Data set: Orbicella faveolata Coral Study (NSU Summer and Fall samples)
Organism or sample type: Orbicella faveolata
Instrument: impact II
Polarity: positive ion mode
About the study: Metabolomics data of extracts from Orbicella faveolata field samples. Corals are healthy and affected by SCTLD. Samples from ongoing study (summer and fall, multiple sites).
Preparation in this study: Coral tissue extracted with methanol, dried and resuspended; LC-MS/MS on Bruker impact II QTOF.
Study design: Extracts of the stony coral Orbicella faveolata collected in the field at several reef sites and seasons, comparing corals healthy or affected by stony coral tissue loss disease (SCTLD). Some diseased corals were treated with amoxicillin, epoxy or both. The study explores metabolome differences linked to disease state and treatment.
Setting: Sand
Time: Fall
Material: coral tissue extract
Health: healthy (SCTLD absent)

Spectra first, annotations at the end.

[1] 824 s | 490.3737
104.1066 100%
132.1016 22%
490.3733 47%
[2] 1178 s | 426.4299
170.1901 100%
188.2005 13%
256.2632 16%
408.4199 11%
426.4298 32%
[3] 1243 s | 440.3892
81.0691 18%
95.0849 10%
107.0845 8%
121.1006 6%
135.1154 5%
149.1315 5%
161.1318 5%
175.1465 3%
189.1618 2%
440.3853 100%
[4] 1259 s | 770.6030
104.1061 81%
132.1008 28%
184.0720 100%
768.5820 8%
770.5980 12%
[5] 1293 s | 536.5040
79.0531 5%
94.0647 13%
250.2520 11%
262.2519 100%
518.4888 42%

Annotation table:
1 (490.3737): The ion is C26H52NO7+.
Structure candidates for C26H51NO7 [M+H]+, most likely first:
0.26 LDGCC 16:0, CCCCCCCCCCCCCCCC(=O)OCC(O)COC(OCC[N+](C)(C)C)C(=O)[O-]
0.74 something else
Assigned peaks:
490.3733 C26H52NO7+ precursor
132.1016 C6H14NO2+
104.1066 C5H14NO+
2 (426.4299): Likely formula C27H55NO2 ([M+H]+, ion C27H56NO2+). Estimated probability 0.72.
Assigned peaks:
426.4298 C27H56NO2+ precursor
408.4199 C27H54NO+ (loss of H2O)
256.2632 C16H34NO+ (loss of C11H22O)
188.2005 C11H26NO+
170.1901 C11H24N+
3 (440.3892): Tentative composition C30H50NO+.
Assigned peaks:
440.3853 C30H50NO+ precursor
189.1618 C14H21+
175.1465 C13H19+
161.1318 C12H17+
149.1315 C11H17+
135.1154 C10H15+
121.1006 C9H13+
107.0845 C8H11+
95.0849 C7H11+
81.0691 C6H9+
4 (770.6030): Lipid: PC O-36:3 (C44H84NO7P, [M+H]+). Sum composition; the individual chains are not resolved.
Assigned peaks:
770.5980 C44H85NO7P+ precursor
132.1008 C6H14NO2+
104.1061 C5H14NO+
5 (536.5040): Likely formula C34H65NO3 ([M+H]+, ion C34H66NO3+).
Assigned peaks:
518.4888 C34H64NO2+ (loss of H2O)
262.2519 C18H32N+
250.2520 C17H32N+
94.0647 C6H8N+
79.0531 C6H7+
